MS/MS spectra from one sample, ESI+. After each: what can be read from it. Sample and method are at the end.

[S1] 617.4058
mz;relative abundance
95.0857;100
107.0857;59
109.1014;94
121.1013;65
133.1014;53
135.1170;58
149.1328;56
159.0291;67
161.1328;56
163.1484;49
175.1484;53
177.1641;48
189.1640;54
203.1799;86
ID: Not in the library, but it fragments like a known compound (CC(=O)OCC1(C)C(OC(C)=O)CCC2(C)CC3CCC4=C(CC(=O)C5C4(C)CCC(OC(C)=O)C5(C)C)CC3(C)CC21) offset by +18.0106 = +H2O. Ion formula C36H57O8+. Reads as water added: a hydrated form, or a less dehydrated ion of the same compound. Retention 4.8 min.
Fragment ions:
95.0857 = C7H11+
107.0857 = C8H11+
109.1014 = C8H13+
133.1014 = C10H13+
135.1170 = C10H15+
149.1328 = C11H17+
159.0291 = C6H7O5+
161.1328 = C12H17+
163.1484 = C12H19+
175.1484 = C13H19+
177.1641 = C13H21+
189.1640 = C14H21+
203.1799 = C15H23+

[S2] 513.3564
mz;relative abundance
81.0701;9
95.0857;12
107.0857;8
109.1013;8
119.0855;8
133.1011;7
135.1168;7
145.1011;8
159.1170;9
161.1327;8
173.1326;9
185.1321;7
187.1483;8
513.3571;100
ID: Ion formula C32H49O5+; adduct and structure open. Confidence 1.00. Retention 4.4 min.
Fragment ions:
81.0701 = C6H9+
95.0857 = C7H11+
107.0857 = C8H11+
109.1013 = C8H13+
119.0855 = C9H11+
133.1011 = C10H13+
135.1168 = C10H15+
145.1011 = C11H13+
159.1170 = C12H15+
161.1327 = C12H17+
173.1326 = C13H17+
185.1321 = C14H17+
187.1483 = C14H19+
513.3571 = C32H49O5+ (precursor)

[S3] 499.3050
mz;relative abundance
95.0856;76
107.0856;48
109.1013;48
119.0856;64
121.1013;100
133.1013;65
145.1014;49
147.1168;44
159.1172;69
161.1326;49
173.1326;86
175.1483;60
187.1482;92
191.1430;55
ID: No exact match. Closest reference: ilexgeninA, CC1CCC2(C(=O)O)CCC3(C)C(=CCC4C5(C)CCC(O)C(C)(C(=O)O)C5CCC43C)C2C1(C)O ([M+H]+ 503.3367), shifted by -4.0313 (-H4). Formula C30H42O6, [M+H]+. The scaffold is a hypothesis. Retention 4.4 min.
Fragment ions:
95.0856 = C7H11+
107.0856 = C8H11+
109.1013 = C8H13+
119.0856 = C9H11+
133.1013 = C10H13+
145.1014 = C11H13+
147.1168 = C11H15+
159.1172 = C12H15+
161.1326 = C12H17+
173.1326 = C13H17+
175.1483 = C13H19+
187.1482 = C14H19+

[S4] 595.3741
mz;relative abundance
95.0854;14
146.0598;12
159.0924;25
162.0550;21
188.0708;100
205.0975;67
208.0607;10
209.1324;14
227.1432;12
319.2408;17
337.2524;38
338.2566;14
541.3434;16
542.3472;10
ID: Formula C35H50N2O6, ion [M+H]+. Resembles Trp-CA (CC(CCC(=O)NC(Cc1c[nH]c2ccccc12)C(=O)O)C1CCC2C3C(O)CC4CC(O)CCC4(C)C3CC(O)C12C) but not peak for peak; possibly an isomer. Ambiguous: Trp-bMCA (CC(CCC(=O)NC(Cc1c[nH]c2ccccc12)C(=O)O)C1CCC2C3C(O)C(O)C4CC(O)CCC4(C)C3CCC12C) fits too. Retention 4.6 min.
Fragment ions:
146.0598 = C9H8NO+
159.0924 = C10H11N2+
188.0708 = C11H10NO2+
205.0975 = C11H13N2O2+
209.1324 = C16H17+
227.1432 = C16H19O+
319.2408 = C24H31+
337.2524 = C24H33O+
541.3434 = C35H45N2O3+
542.3472 = C32H48NO6+

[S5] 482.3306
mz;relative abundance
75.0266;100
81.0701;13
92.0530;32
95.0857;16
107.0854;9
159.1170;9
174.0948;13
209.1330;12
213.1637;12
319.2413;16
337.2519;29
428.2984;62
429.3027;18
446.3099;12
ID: Likely formula C27H47NO4S ([M+H]+, ion C27H48NO4S+). Confidence 0.96. Retention 4.5 min.
Possible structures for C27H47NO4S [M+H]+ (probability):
CSCCNC(=O)CCC(C)C1CCC2C3C(O)CC4CC(O)CCC4(C)C3CC(O)C12C 0.45
CSCCNC(=O)CCC(C)C1CCC2C3C(O)C(O)C4CC(O)CCC4(C)C3CCC12C 0.14
CSCCNC(=O)CCC(C)C1C(O)CC2C3C(O)CC4CC(O)CCC4(C)C3CCC21C (in silico) 0.03
something else 0.38
Fragment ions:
75.0266 = C3H7S+
81.0701 = C6H9+
92.0530 = C3H10NS+
95.0857 = C7H11+
107.0854 = C8H11+
159.1170 = C12H15+
174.0948 = C8H16NOS+
209.1330 = C16H17+
213.1637 = C16H21+
319.2413 = C24H31+
337.2519 = C24H33O+
428.2984 = C27H42NOS+
446.3099 = C27H44NO2S+

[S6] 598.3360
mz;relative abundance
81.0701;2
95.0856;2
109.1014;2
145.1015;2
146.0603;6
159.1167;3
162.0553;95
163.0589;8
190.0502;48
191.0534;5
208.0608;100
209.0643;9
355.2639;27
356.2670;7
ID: Unknown. Retention 4.8 min.

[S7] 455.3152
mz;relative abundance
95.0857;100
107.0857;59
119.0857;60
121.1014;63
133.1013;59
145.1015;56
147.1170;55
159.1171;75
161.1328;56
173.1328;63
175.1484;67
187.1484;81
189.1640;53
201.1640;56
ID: Level 3: related to the [M+H-H2O]+ ion of terpestacin, CC1=CCC2(C)C(=O)C(O)=C(C(C)CO)C2CC=C(C)C(O)CCC(C)=CCC1, with +C4H6O (+70.0419 Da). Ion formula C29H43O4+. The scaffold is a hypothesis. Retention 4.7 min.
Fragment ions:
95.0857 = C7H11+
107.0857 = C8H11+
119.0857 = C9H11+
133.1013 = C10H13+
145.1015 = C11H13+
147.1170 = C11H15+
159.1171 = C12H15+
161.1328 = C12H17+
173.1328 = C13H17+
187.1484 = C14H19+
189.1640 = C14H21+
201.1640 = C15H21+

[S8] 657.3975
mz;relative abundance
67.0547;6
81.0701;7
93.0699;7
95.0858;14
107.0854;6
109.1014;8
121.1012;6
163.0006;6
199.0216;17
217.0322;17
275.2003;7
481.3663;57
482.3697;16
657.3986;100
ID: Likely formula C36H58O9 ([M+Na]+, ion C36H58NaO9+). Confidence 0.97. Retention 4.8 min.
Possible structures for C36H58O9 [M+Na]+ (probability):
soyasapogenol B 3-O-beta-glucuronide, CC1(C)CC(O)C2(C)CCC3(C)C(=CCC4C5(C)CCC(OC6OC(C(=O)O)C(O)C(O)C6O)C(C)(CO)C5CCC43C)C2C1 0.15
something else 0.85
Fragment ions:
67.0547 = C5H7+
81.0701 = C6H9+
93.0699 = C7H9+
95.0858 = C7H11+
107.0854 = C8H11+
109.1014 = C8H13+
163.0006 = C6H4NaO4+
199.0216 = C6H8NaO6+
217.0322 = C6H10NaO7+
275.2003 = C18H27O2+
481.3663 = C30H50NaO3+
657.3986 = C36H58NaO9+ (precursor)

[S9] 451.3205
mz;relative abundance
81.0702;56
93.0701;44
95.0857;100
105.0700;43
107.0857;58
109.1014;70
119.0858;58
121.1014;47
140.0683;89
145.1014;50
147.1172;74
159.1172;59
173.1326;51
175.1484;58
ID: Ion formula C30H43O3+; adduct and structure open. Confidence 1.00. Retention 5.0 min.
Fragment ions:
81.0702 = C6H9+
93.0701 = C7H9+
95.0857 = C7H11+
105.0700 = C8H9+
107.0857 = C8H11+
109.1014 = C8H13+
119.0858 = C9H11+
145.1014 = C11H13+
147.1172 = C11H15+
159.1172 = C12H15+
173.1326 = C13H17+
175.1484 = C13H19+

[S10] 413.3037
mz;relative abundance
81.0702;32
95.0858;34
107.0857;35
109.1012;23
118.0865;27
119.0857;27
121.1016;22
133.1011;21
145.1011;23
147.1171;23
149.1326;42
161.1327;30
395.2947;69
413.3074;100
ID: Ion formula C27H41O3+; adduct and structure open. Likely class: Steroids and steroid derivatives. Confidence 1.00. Retention 4.4 min.
Fragment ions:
81.0702 = C6H9+
95.0858 = C7H11+
107.0857 = C8H11+
109.1012 = C8H13+
119.0857 = C9H11+
133.1011 = C10H13+
145.1011 = C11H13+
147.1171 = C11H15+
149.1326 = C11H17+
161.1327 = C12H17+
395.2947 = C27H39O2+
413.3074 = C27H41O3+ (precursor)

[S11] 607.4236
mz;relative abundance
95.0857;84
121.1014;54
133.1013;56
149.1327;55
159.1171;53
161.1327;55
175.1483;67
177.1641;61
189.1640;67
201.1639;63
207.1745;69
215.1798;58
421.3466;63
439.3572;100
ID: Likely formula C35H58O8 ([M+H]+, ion C35H59O8+). Likely class: Prenol lipids. Confidence 0.96. Retention 4.5 min.
Possible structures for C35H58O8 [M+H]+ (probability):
CC1(C)CC2C3=CCC4C5(C)CCC(O)C(C)(CO)C5CCC4(C)C3(C)CCC2(C)C(OC2OCC(O)C(O)C2O)C1O 0.13
CC1(C)CC2C3=CCC4C5(C)CCC(O)C(C)(CO)C5CCC4(C)C3(C)CCC2(C)C(O)C1OC1OCC(O)C(O)C1O 0.05
something else 0.82
Fragment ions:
95.0857 = C7H11+
133.1013 = C10H13+
149.1327 = C11H17+
159.1171 = C12H15+
161.1327 = C12H17+
175.1483 = C13H19+
177.1641 = C13H21+
189.1640 = C14H21+
201.1639 = C15H21+
207.1745 = C14H23O+
215.1798 = C16H23+
439.3572 = C30H47O2+

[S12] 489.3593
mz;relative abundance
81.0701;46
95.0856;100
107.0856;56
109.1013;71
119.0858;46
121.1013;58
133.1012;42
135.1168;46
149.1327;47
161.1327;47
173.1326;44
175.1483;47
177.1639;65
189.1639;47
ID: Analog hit: Betulonic acid | C=C(C)C1CCC2(C(=O)O)CCC3(C)C(CCC4C5(C)CCC(=O)C(C)(C)C5CCC43C)C12 | [M+H]+ | delta +34.0055 | +H2O2. Likely C30H48O5, observed as [M+H]+. Reads as two hydroxyls across a double bond. Treat the relationship as a lead only. Retention 4.6 min.
Fragment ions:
81.0701 = C6H9+
95.0856 = C7H11+
107.0856 = C8H11+
109.1013 = C8H13+
119.0858 = C9H11+
133.1012 = C10H13+
135.1168 = C10H15+
149.1327 = C11H17+
161.1327 = C12H17+
173.1326 = C13H17+
175.1483 = C13H19+
177.1639 = C13H21+
189.1639 = C14H21+

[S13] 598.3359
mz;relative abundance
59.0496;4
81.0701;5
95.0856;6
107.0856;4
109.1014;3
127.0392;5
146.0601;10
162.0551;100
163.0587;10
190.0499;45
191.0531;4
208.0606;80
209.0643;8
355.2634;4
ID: No confident match or formula. Retention 4.6 min.

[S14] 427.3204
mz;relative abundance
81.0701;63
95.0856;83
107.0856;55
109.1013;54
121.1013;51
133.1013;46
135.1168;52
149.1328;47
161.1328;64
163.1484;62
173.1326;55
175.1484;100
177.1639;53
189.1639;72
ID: Ion formula C28H43O3+; adduct and structure open. Confidence 1.00. Retention 4.4 min.
Fragment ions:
81.0701 = C6H9+
95.0856 = C7H11+
107.0856 = C8H11+
109.1013 = C8H13+
133.1013 = C10H13+
135.1168 = C10H15+
149.1328 = C11H17+
161.1328 = C12H17+
163.1484 = C12H19+
173.1326 = C13H17+
175.1484 = C13H19+
177.1639 = C13H21+
189.1639 = C14H21+

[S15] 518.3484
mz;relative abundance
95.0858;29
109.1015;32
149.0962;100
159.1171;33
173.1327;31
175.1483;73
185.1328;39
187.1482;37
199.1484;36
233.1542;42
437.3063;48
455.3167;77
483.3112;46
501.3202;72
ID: Ion formula C30H48NO6+; adduct and structure open. Confidence 0.99. Retention 4.7 min.
Fragment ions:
95.0858 = C7H11+
109.1015 = C8H13+
149.0962 = C10H13O+
159.1171 = C12H15+
173.1327 = C13H17+
175.1483 = C13H19+
185.1328 = C14H17+
187.1482 = C14H19+
199.1484 = C15H19+
233.1542 = C15H21O2+
437.3063 = C29H41O3+
455.3167 = C29H43O4+
483.3112 = C30H43O5+
501.3202 = C30H45O6+

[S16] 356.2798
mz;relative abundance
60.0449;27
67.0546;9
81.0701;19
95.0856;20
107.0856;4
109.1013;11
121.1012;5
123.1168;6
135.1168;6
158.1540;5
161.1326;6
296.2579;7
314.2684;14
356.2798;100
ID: Ion formula C20H38NO4+; adduct and structure open. Confidence 1.00. Retention 4.7 min.
Fragment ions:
60.0449 = C2H6NO+
67.0546 = C5H7+
81.0701 = C6H9+
95.0856 = C7H11+
107.0856 = C8H11+
109.1013 = C8H13+
123.1168 = C9H15+
135.1168 = C10H15+
158.1540 = C9H20NO+
161.1326 = C12H17+
296.2579 = C18H34NO2+
314.2684 = C18H36NO3+
356.2798 = C20H38NO4+ (precursor)

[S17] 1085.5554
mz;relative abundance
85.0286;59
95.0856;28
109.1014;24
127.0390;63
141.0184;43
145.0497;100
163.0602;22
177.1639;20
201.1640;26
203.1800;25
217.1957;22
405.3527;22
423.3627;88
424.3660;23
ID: Ion formula C54H85O22+; adduct and structure open. Confidence 0.98. Retention 4.6 min.
Fragment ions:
85.0286 = C4H5O2+
95.0856 = C7H11+
109.1014 = C8H13+
127.0390 = C6H7O3+
141.0184 = C6H5O4+
145.0497 = C6H9O4+
163.0602 = C6H11O5+
177.1639 = C13H21+
201.1640 = C15H21+
203.1800 = C15H23+
217.1957 = C16H25+
405.3527 = C30H45+
423.3627 = C30H47O+

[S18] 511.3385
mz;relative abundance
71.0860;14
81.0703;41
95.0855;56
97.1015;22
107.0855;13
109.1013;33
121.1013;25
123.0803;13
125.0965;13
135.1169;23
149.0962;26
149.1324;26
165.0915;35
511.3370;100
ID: Ion formula C30H48NaO5+; adduct and structure open. This ion alone may not settle the call. Confidence 0.96. Retention 4.6 min.
Fragment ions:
71.0860 = C5H11+
81.0703 = C6H9+
95.0855 = C7H11+
97.1015 = C7H13+
107.0855 = C8H11+
109.1013 = C8H13+
123.0803 = C8H11O+
125.0965 = C8H13O+
135.1169 = C10H15+
149.0962 = C10H13O+
149.1324 = C11H17+
165.0915 = C10H13O2+
511.3370 = C30H48NaO5+ (precursor)

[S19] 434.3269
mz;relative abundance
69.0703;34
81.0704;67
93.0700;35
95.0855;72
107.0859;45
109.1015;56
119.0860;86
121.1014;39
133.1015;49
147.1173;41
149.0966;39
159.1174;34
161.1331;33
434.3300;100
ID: Unknown. Retention 4.8 min.

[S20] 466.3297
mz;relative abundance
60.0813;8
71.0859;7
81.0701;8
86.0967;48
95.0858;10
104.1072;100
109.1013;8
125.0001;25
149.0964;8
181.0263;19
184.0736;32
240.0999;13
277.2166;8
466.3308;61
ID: Lipid LPC O-15:1 (C23H48NO6P, [M+H]+); chains and positions are not fixed. Confidence 0.92. Retention 5.1 min.
Fragment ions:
60.0813 = C3H10N+
71.0859 = C5H11+
81.0701 = C6H9+
86.0967 = C5H12N+
95.0858 = C7H11+
104.1072 = C5H14NO+
109.1013 = C8H13+
125.0001 = C2H6O4P+
149.0964 = C10H13O+
181.0263 = C5H10O5P+
184.0736 = C5H15NO4P+
240.0999 = C8H19NO5P+
466.3308 = C23H49NO6P+ (precursor)

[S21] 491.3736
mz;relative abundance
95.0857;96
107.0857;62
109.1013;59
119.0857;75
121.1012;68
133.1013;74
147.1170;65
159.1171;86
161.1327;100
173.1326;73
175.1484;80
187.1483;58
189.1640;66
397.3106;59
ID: Ion formula C30H51O5+; adduct and structure open. Confidence 1.00. Retention 4.4 min.
Fragment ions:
95.0857 = C7H11+
107.0857 = C8H11+
109.1013 = C8H13+
119.0857 = C9H11+
133.1013 = C10H13+
147.1170 = C11H15+
159.1171 = C12H15+
161.1327 = C12H17+
173.1326 = C13H17+
175.1484 = C13H19+
187.1483 = C14H19+
189.1640 = C14H21+
397.3106 = C27H41O2+

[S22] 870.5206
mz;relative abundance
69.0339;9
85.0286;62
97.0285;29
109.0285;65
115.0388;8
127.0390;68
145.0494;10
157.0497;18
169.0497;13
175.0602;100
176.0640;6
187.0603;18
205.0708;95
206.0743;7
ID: Likely formula C45H72O15 ([M+NH4]+, ion C45H76NO15+). Confidence 0.91. Retention 4.7 min.
Fragment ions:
69.0339 = C4H5O+
85.0286 = C4H5O2+
97.0285 = C5H5O2+
109.0285 = C6H5O2+
115.0388 = C5H7O3+
127.0390 = C6H7O3+
145.0494 = C6H9O4+
157.0497 = C7H9O4+
169.0497 = C8H9O4+
175.0602 = C7H11O5+
187.0603 = C8H11O5+
205.0708 = C8H13O6+

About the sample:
Species: Mus musculus
Instrument: Q Exactive
Run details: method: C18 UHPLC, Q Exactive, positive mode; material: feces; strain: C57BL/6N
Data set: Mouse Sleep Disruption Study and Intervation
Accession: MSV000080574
